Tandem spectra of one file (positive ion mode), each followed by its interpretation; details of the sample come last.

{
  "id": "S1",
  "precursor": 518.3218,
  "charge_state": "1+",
  "peaks": [[104.107, 31, "C5H14NO+"], [146.981, 18, "C2H5NaO4P+"], [184.073, 5], [257.251, 3], [313.273, 26, "C19H37O3+"], [314.275, 5], [335.255, 3], [415.220, 5, "C19H37NaO6P+ (C5H13NO lost)"], [459.248, 100, "C21H41NaO7P+ (C3H9N lost)"], [460.253, 22], [461.254, 10], [478.326, 8], [515.322, 3], [518.322, 11, "C24H50NNaO7P+ precursor"]]
}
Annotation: Level 3: C24H50NO7P | [M+Na]+ | LPC 16:0 or isomer. Class: lysophosphatidylcholine. It comes off at 549 s.

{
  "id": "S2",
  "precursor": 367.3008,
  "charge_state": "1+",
  "peaks": [[133.101, 53, "C10H13+"], [145.100, 100, "C11H13+"], [147.117, 63, "C11H15+"], [159.117, 85, "C12H15+"], [173.133, 61, "C13H17+ (C13H22O lost)"], [185.133, 84, "C14H17+ (C12H22O lost)"], [187.148, 62, "C14H19+ (C12H20O lost)"], [199.147, 67, "C15H19+ (C11H20O lost)"], [213.163, 66, "C16H21+ (C10H18O lost)"], [227.179, 50, "C17H23+ (C9H16O lost)"], [241.194, 61, "C18H25+ (C8H14O lost)"], [295.242, 51, "C22H31+ (C4H8O lost)"], [349.287, 65, "C26H37+ (H2O lost)"], [367.300, 78, "C26H39O+ precursor"]]
}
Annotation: Ion formula probably C26H39O+. It comes off at 507 s.

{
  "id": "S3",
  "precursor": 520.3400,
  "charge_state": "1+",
  "peaks": [[104.107, 22, "C5H14NO+"], [105.111, 3], [123.116, 2], [124.999, 11, "C2H6O4P+"], [166.061, 5], [184.073, 100, "C5H15NO4P+"], [185.077, 6], [258.111, 3], [337.275, 6], [338.281, 2], [407.320, 2], [466.300, 2], [502.327, 6, "C26H49NO6P+ (H2O lost)"], [520.339, 14, "C26H51NO7P+ precursor"]]
}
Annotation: LPC 18:2, C26H50NO7P, [M+H]+; lysophosphatidylcholine by its class-specific fragments. Double-bond position and branching are not determined. It comes off at 529 s.

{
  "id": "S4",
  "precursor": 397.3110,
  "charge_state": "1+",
  "peaks": [[107.089, 37], [145.103, 50], [147.117, 83, "C11H15+"], [149.131, 37], [159.116, 53, "C12H15+"], [171.114, 53], [173.133, 57, "C13H17+"], [201.162, 32, "C15H21+ (C12H20O2 lost)"], [213.164, 69, "C16H21+ (C11H20O2 lost)"], [239.180, 35, "C18H23+ (C9H18O2 lost)"], [303.232, 38, "C20H31O2+ (C7H10 lost)"], [362.265, 51], [363.270, 43, "C26H35O+ (CH6O lost)"], [397.310, 100]]
}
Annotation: The ion is C27H41O2+. It comes off at 509 s.
Possible structures for C27H42O3 [M+H-H2O]+ (probability): diosgenin, CC1CCC2(OC1)OC1CC3C4CC=C5CC(O)CCC5(C)C4CCC3(C)C1C2C (11%); other (89%)

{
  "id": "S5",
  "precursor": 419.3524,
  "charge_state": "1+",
  "peaks": [[109.101, 55, "C8H13+"], [121.100, 52, "C9H13+"], [133.102, 49, "C10H13+"], [135.116, 89, "C10H15+"], [147.115, 86], [149.131, 48], [161.132, 60, "C12H17+"], [163.150, 49], [187.148, 54, "C14H19+"], [189.163, 49, "C14H21+"], [203.179, 54, "C15H23+"], [215.180, 52, "C16H23+"], [257.230, 48], [401.340, 100, "C27H45O2+ (H2O lost)"]]
}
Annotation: The ion is C27H47O3+. Class: Steroids and steroid derivatives. It comes off at 499 s.

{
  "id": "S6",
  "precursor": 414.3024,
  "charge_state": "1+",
  "peaks": [[104.054, 34], [106.051, 14], [120.082, 11], [121.101, 15, "C9H13+"], [133.031, 61, "C5H9O2S+"], [135.116, 12, "C10H15+"], [136.034, 13, "C8H8S+•"], [138.096, 8], [141.076, 9], [150.057, 100, "C5H12NO2S+"], [266.261, 10], [328.250, 8], [366.296, 43], [368.304, 10]]
}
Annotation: Likely formula C23H43NO3S ([M+H]+, ion C23H44NO3S+). Class: Carboxylic acids and derivatives. It comes off at 722 s.

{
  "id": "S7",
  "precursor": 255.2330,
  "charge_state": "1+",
  "peaks": [[91.054, 36, "C7H7+ (C9H24O2 lost)"], [93.070, 50, "C7H9+ (C9H22O2 lost)"], [95.086, 66, "C7H11+ (C9H20O2 lost)"], [97.065, 47, "C6H9O+ (C10H22O lost)"], [97.100, 29, "C7H13+ (C9H18O2 lost)"], [107.086, 100, "C8H11+ (C8H20O2 lost)"], [109.101, 41, "C8H13+ (C8H18O2 lost)"], [111.080, 35, "C7H11O+ (C9H20O lost)"], [121.101, 88, "C9H13+ (C7H18O2 lost)"], [125.095, 27, "C8H13O+ (C8H18O lost)"], [135.117, 90, "C10H15+ (C6H16O2 lost)"], [139.111, 52, "C9H15O+ (C7H16O lost)"], [149.132, 83], [163.147, 41]]
}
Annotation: The ion is C16H31O2+. Class: Fatty Acyls. It comes off at 545 s.

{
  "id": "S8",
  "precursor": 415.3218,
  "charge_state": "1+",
  "peaks": [[105.070, 11, "C8H9+"], [145.102, 25, "C11H13+"], [159.117, 25, "C12H15+"], [171.117, 14, "C13H15+"], [199.149, 19, "C15H19+"], [213.164, 25, "C16H21+"], [227.179, 17, "C17H23+ (C10H20O3 lost)"], [239.180, 12, "C18H23+ (C9H20O3 lost)"], [241.195, 13, "C18H25+ (C9H18O3 lost)"], [254.202, 14, "C19H26+•"], [255.210, 19, "C19H27+ (C8H16O3 lost)"], [395.296, 12], [397.311, 100, "C27H41O2+ (H2O lost)"], [398.314, 32]]
}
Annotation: Level 2: trihydroxycholestanoic acid | C27H46O5 | [M+H-2H2O]+ | CC(CCCC(C)C1CCC2C3C(O)CC4CC(O)CCC4(C)C3CC(O)C12C)C(=O)O. Belongs to Lipids and lipid-like molecules / Steroids and steroid derivatives. It comes off at 510 s.

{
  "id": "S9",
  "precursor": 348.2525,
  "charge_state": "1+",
  "peaks": [[103.055, 9, "C8H7+"], [107.048, 3, "C7H7O+"], [119.072, 5], [120.081, 100, "C8H10N+"], [121.083, 14], [131.047, 4], [135.117, 3], [136.117, 2], [149.055, 6], [163.025, 3], [166.086, 26, "C9H12NO2+ (C12H22O lost)"], [167.091, 4], [303.239, 3], [321.176, 3]]
}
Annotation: Neutral formula C21H33NO3 ([M+H]+); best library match N-Dodecanoylphenylalanine, SMILES CCCCCCCCCCCC(=O)NC(Cc1ccccc1)C(=O)O. The spectrum does not place double bonds or branches. It comes off at 607 s.

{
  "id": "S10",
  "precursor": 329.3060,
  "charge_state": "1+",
  "peaks": [[95.086, 24, "C7H11+"], [97.065, 24, "C6H9O+"], [107.086, 47, "C8H11+"], [109.101, 28, "C8H13+"], [111.080, 25, "C7H11O+"], [111.117, 21, "C8H15+"], [121.101, 64, "C9H13+"], [135.117, 100, "C10H15+ (C10H26O3 lost)"], [139.112, 21, "C9H15O+ (C11H26O2 lost)"], [149.132, 72, "C11H17+ (C9H24O3 lost)"], [163.147, 45, "C12H19+ (C8H22O3 lost)"], [177.163, 33, "C13H21+ (C7H20O3 lost)"], [247.241, 80, "C18H31+ (C2H10O3 lost)"], [265.252, 62, "C18H33O+ (C2H8O2 lost)"]]
}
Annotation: Likely formula C20H40O3 ([M+H]+, ion C20H41O3+). Class: Fatty Acyls. It comes off at 744 s.
Possible structures for C20H40O3 [M+H]+ (probability): ethyl 18-hydroxyoctadecanoate, CCOC(=O)CCCCCCCCCCCCCCCCCO (8%); ethyl 12-hydroxyoctadecanoate, CCCCCCC(O)CCCCCCCCCCC(=O)OCC (6%); ethyl 10-hydroxyoctadecanoate, CCCCCCCCC(O)CCCCCCCCC(=O)OCC (4%); other (82%)

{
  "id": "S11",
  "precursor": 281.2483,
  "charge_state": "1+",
  "peaks": [[95.086, 76, "C7H11+ (C11H22O2 lost)"], [105.069, 96, "C8H9+ (C10H24O2 lost)"], [107.085, 65, "C8H11+ (C10H22O2 lost)"], [109.101, 83, "C8H13+ (C10H20O2 lost)"], [119.086, 67, "C9H11+ (C9H22O2 lost)"], [121.101, 51, "C9H13+ (C9H20O2 lost)"], [123.117, 38, "C9H15+ (C9H18O2 lost)"], [133.101, 100, "C10H13+ (C8H20O2 lost)"], [135.116, 56, "C10H15+ (C8H18O2 lost)"], [147.117, 92, "C11H15+ (C7H18O2 lost)"], [149.132, 41, "C11H17+ (C7H16O2 lost)"], [161.131, 69], [163.147, 40, "C12H19+ (C6H14O2 lost)"], [175.148, 45]]
}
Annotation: The ion is C18H33O2+. Class: Fatty Acyls. It comes off at 578 s.

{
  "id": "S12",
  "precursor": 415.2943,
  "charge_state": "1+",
  "peaks": [[101.087, 4], [130.064, 6], [132.080, 11, "C9H10N+"], [144.081, 5, "C10H10N+"], [146.060, 40, "C9H8NO+"], [159.091, 44, "C10H11N2+"], [170.060, 9, "C11H8NO+"], [173.961, 4], [177.124, 4], [187.085, 4, "C11H11N2O+"], [188.070, 100, "C11H10NO2+"], [189.073, 9], [192.047, 4], [205.100, 5, "C16H13+"]]
}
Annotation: Formula C25H38N2O3, ion [M+H]+. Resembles Trp-C14:0 (CCCCCCCCCCCCCC(=O)NC(Cc1c[nH]c2ccccc12)C(=O)O) but not peak for peak; possibly an isomer. Chain, branch and double-bond positions are not determined. It comes off at 653 s.

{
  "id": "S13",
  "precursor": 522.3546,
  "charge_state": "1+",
  "peaks": [[104.107, 17, "C5H14NO+"], [124.999, 9, "C2H6O4P+"], [166.067, 6], [184.073, 100, "C5H15NO4P+"], [185.075, 9], [309.168, 7], [339.287, 6, "C21H39O3+ (C5H14NO4P lost)"], [345.198, 7], [355.261, 12], [356.266, 7], [357.284, 6], [504.347, 8, "C26H51NO6P+ (H2O lost)"], [505.350, 6], [522.355, 18, "C26H53NO7P+ precursor"]]
}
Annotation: Level 3: LPC 18:1 | C26H52NO7P | [M+H]+. It comes off at 565 s.

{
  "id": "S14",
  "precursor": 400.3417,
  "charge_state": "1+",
  "peaks": [[107.088, 6], [109.102, 8, "C8H13+"], [118.086, 100, "C5H12NO2+"], [119.090, 5], [121.101, 11, "C9H13+"], [135.116, 14, "C10H15+"], [136.120, 7], [149.132, 7, "C11H17+"], [247.241, 10], [265.252, 14, "C18H33O+ (C5H13NO3 lost)"], [301.142, 5], [336.325, 10, "C22H42NO+ (CH2O2 + H2O lost)"], [382.331, 10, "C23H44NO3+ (H2O lost)"], [383.334, 5]]
}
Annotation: The ion is C23H46NO4+. Class: Carboxylic acids and derivatives. It comes off at 606 s.

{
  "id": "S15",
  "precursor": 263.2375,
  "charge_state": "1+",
  "peaks": [[91.055, 52, "C7H7+ (C11H24O lost)"], [95.086, 100, "C7H11+ (C11H20O lost)"], [105.069, 76, "C8H9+ (C10H22O lost)"], [107.085, 53, "C8H11+ (C10H20O lost)"], [109.101, 78, "C8H13+ (C10H18O lost)"], [119.086, 93, "C9H11+ (C9H20O lost)"], [133.100, 76], [135.116, 60, "C10H15+ (C8H16O lost)"], [147.117, 54, "C11H15+ (C7H16O lost)"], [161.132, 70, "C12H17+ (C6H14O lost)"], [163.148, 59, "C12H19+ (C6H12O lost)"], [175.147, 57, "C13H19+ (C5H12O lost)"], [245.227, 49, "C18H29+ (H2O lost)"], [263.235, 54, "C18H31O+ precursor"]]
}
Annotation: The ion is C18H31O+. Class: Fatty Acyls. It comes off at 574 s.

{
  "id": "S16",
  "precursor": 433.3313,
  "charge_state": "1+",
  "peaks": [[133.102, 25, "C10H13+"], [135.117, 24, "C10H15+"], [147.116, 40, "C11H15+"], [161.133, 27, "C12H17+"], [163.147, 27, "C12H19+"], [177.126, 30, "C12H17O+"], [201.163, 35, "C15H21+"], [213.162, 27, "C16H21+"], [215.181, 33], [239.179, 23], [321.257, 80, "C24H33+ (C3H12O4 lost)"], [339.268, 100, "C24H35O+ (C3H10O3 lost)"], [340.273, 29], [415.320, 34, "C27H43O3+ (H2O lost)"]]
}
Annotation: The ion is C27H45O4+. Class: Steroids and steroid derivatives. It comes off at 516 s.

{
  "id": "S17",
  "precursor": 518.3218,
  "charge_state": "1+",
  "peaks": [[98.983, 6], [104.107, 34, "C5H14NO+"], [140.068, 11, "C5H11NNaO2+"], [146.981, 16, "C2H5NaO4P+"], [162.944, 6], [184.071, 8], [313.274, 24, "C19H37O3+"], [314.274, 9], [415.218, 8, "C19H37NaO6P+ (C5H13NO lost)"], [459.248, 100, "C21H41NaO7P+ (C3H9N lost)"], [460.248, 38], [461.258, 7], [515.366, 7], [518.321, 18, "C24H50NNaO7P+ precursor"]]
}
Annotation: Lipid LPC 16:0 (C24H50NO7P, [M+Na]+); chains and positions are not fixed. It comes off at 550 s.

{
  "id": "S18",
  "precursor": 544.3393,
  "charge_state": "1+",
  "peaks": [[72.096, 3], [104.107, 19, "C5H14NO+"], [124.999, 13, "C2H6O4P+"], [166.062, 4, "C5H13NO3P+"], [184.073, 100, "C5H15NO4P+"], [185.076, 5], [258.111, 3], [271.129, 3], [361.278, 4], [403.220, 3], [526.330, 7, "C28H49NO6P+ (H2O lost)"], [528.105, 4], [529.114, 3], [544.338, 20, "C28H51NO7P+ precursor"]]
}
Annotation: Lipid: LPC 20:4 (C28H50NO7P, [M+H]+). It comes off at 531 s.

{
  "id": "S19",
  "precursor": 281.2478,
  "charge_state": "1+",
  "peaks": [[95.085, 68, "C7H11+ (C11H22O2 lost)"], [105.070, 76, "C8H9+ (C10H24O2 lost)"], [107.085, 76, "C8H11+ (C10H22O2 lost)"], [109.101, 71, "C8H13+ (C10H20O2 lost)"], [119.085, 64, "C9H11+ (C9H22O2 lost)"], [121.101, 54, "C9H13+ (C9H20O2 lost)"], [123.116, 41, "C9H15+ (C9H18O2 lost)"], [133.101, 100, "C10H13+ (C8H20O2 lost)"], [135.116, 52, "C10H15+ (C8H18O2 lost)"], [147.117, 92, "C11H15+ (C7H18O2 lost)"], [149.132, 50, "C11H17+ (C7H16O2 lost)"], [161.132, 61], [175.148, 47], [245.225, 58, "C18H29+ (2 H2O lost)"]]
}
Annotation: Tentative: FA 18:2 (C18H32O2, [M+H]+). Compound class: fatty acid. It comes off at 574 s.

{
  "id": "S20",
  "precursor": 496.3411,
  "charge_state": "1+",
  "peaks": [[104.107, 18, "C5H14NO+"], [105.110, 1], [125.000, 6, "C2H6O4P+"], [166.063, 2], [184.074, 100, "C5H15NO4P+"], [185.076, 6], [186.077, 1], [258.110, 2], [313.274, 4], [478.329, 3], [479.333, 1], [496.340, 13, "C24H51NO7P+ precursor"]]
}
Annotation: LPC 16:0, C24H50NO7P, [M+H]+; lysophosphatidylcholine by its class-specific fragments. It comes off at 548 s.

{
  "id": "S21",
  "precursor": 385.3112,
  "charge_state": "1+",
  "peaks": [[145.101, 65, "C11H13+"], [159.117, 66, "C12H15+"], [171.117, 50, "C13H15+"], [173.133, 37, "C13H17+"], [185.133, 66, "C14H17+"], [187.148, 50, "C14H19+ (C12H22O2 lost)"], [199.148, 40, "C15H19+ (C11H22O2 lost)"], [213.163, 70, "C16H21+ (C10H20O2 lost)"], [227.180, 50, "C17H23+ (C9H18O2 lost)"], [239.179, 69, "C18H23+ (C8H18O2 lost)"], [295.242, 45, "C22H31+ (C4H10O2 lost)"], [349.289, 53, "C26H37+ (2 H2O lost)"], [365.321, 55], [367.300, 100, "C26H39O+ (H2O lost)"]]
}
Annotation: The ion is C26H41O2+. Class: Steroids and steroid derivatives. It comes off at 507 s.

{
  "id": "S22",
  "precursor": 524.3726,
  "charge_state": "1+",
  "peaks": [[104.107, 30, "C5H14NO+"], [124.999, 8, "C2H6O4P+"], [166.063, 3], [184.073, 100, "C5H15NO4P+"], [185.077, 8], [213.163, 3], [245.153, 4], [258.107, 4], [341.303, 5, "C21H41O3+ (C5H14NO4P lost)"], [355.263, 27, "C17H40O5P+ (C9H15NO2 lost)"], [356.271, 8], [373.272, 2], [506.359, 6, "C26H53NO6P+ (H2O lost)"], [524.367, 19, "C26H55NO7P+ precursor"]]
}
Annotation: Lipid: LPC 18:0 (C26H54NO7P, [M+H]+). It comes off at 609 s.

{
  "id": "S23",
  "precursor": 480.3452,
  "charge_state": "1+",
  "peaks": [[98.984, 3], [104.107, 49, "C5H14NO+"], [125.000, 46, "C2H6O4P+"], [165.090, 5, "C10H13O2+"], [166.063, 18, "C5H13NO3P+"], [181.025, 38, "C5H10O5P+"], [184.073, 100, "C5H15NO4P+"], [185.075, 8], [195.109, 3], [240.099, 31, "C8H19NO5P+"], [308.294, 22, "C20H38NO+ (C4H13O5P lost)"], [309.297, 3], [327.183, 2], [480.345, 69, "C24H51NO6P+ precursor"]]
}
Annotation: Likely formula C24H50NO6P ([M+H]+, ion C24H51NO6P+). Class: Glycerophospholipids. It comes off at 566 s.

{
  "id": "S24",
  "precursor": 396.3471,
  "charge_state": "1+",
  "peaks": [[109.099, 10], [121.101, 24, "C9H13+"], [132.102, 100, "C6H14NO2+"], [133.106, 11], [135.116, 11, "C10H15+"], [143.002, 8], [149.134, 10], [170.995, 12], [173.009, 10], [174.992, 9], [176.985, 12], [185.012, 10], [190.999, 8], [247.242, 11, "C18H31+ (C6H15NO3 lost)"]]
}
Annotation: The ion is C24H46NO3+. Class: Carboxylic acids and derivatives. It comes off at 747 s.

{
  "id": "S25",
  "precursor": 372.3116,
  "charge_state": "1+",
  "peaks": [[95.088, 3], [109.100, 3, "C8H13+"], [127.076, 3, "C7H11O2+"], [129.079, 4], [144.102, 20, "C7H14NO2+"], [145.103, 4], [162.111, 4], [193.091, 3], [211.205, 13, "C14H27O+ (C7H15NO3 lost)"], [245.148, 3], [313.238, 32, "C18H33O4+ (C3H9N lost)"], [314.243, 7], [355.265, 4], [372.312, 100, "C21H42NO4+ precursor"]]
}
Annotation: The ion is C21H42NO4+. Class: Fatty Acyls. It comes off at 517 s.

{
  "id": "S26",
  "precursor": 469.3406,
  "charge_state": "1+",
  "peaks": [[130.067, 6], [132.080, 11, "C9H10N+"], [144.080, 10, "C10H10N+"], [146.060, 29, "C9H8NO+"], [147.063, 5], [159.092, 39, "C10H11N2+"], [160.095, 6], [170.057, 5], [182.062, 4], [188.070, 100, "C11H10NO2+"], [189.075, 20], [205.096, 23, "C11H13N2O2+"], [251.145, 4], [337.176, 5]]
}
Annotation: Likely formula C29H44N2O3 ([M+H]+, ion C29H45N2O3+). Class: Carboxylic acids and derivatives. It comes off at 727 s.

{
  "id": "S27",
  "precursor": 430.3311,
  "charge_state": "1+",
  "peaks": [[103.053, 23], [107.088, 7], [120.080, 100, "C8H10N+"], [121.085, 9], [122.092, 9], [135.115, 9], [149.060, 7, "C9H9O2+"], [166.086, 52, "C9H12NO2+"], [166.121, 8], [244.013, 7], [337.184, 7], [353.186, 10], [371.190, 19], [428.372, 7]]
}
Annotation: The ion is C27H44NO3+. It comes off at 629 s.

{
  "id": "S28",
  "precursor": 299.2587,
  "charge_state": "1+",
  "peaks": [[95.085, 62, "C7H11+"], [105.070, 72, "C8H9+ (C10H26O3 lost)"], [107.085, 51, "C8H11+ (C10H24O3 lost)"], [109.101, 73, "C8H13+ (C10H22O3 lost)"], [119.085, 71, "C9H11+ (C9H24O3 lost)"], [121.101, 46, "C9H13+ (C9H22O3 lost)"], [123.116, 46, "C9H15+ (C9H20O3 lost)"], [133.101, 100, "C10H13+ (C8H22O3 lost)"], [135.116, 42, "C10H15+ (C8H20O3 lost)"], [147.117, 99, "C11H15+ (C7H20O3 lost)"], [149.133, 52, "C11H17+ (C7H18O3 lost)"], [161.132, 77, "C12H17+ (C6H18O3 lost)"], [175.148, 49], [245.225, 37, "C18H29+ (3 H2O lost)"]]
}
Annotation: The ion is C18H35O3+. It comes off at 574 s.

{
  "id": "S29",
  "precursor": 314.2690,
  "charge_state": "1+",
  "peaks": [[85.077, 8], [91.053, 8], [95.085, 20, "C7H11+"], [109.102, 20, "C8H13+"], [132.101, 100, "C6H14NO2+ (C12H22O lost)"], [133.106, 14], [135.115, 11], [147.120, 13], [149.021, 20], [175.150, 8], [183.172, 9], [241.110, 9], [261.217, 9], [274.166, 9]]
}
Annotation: The ion is C18H36NO3+. Class: Carboxylic acids and derivatives. It comes off at 603 s.

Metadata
The study covers: Homo sapiens, Rattus norvegicus
Mass spectrometer: maXis
Preparation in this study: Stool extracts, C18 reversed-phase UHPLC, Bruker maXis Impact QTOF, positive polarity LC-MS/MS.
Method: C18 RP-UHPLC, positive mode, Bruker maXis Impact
Material: stool
Dataset: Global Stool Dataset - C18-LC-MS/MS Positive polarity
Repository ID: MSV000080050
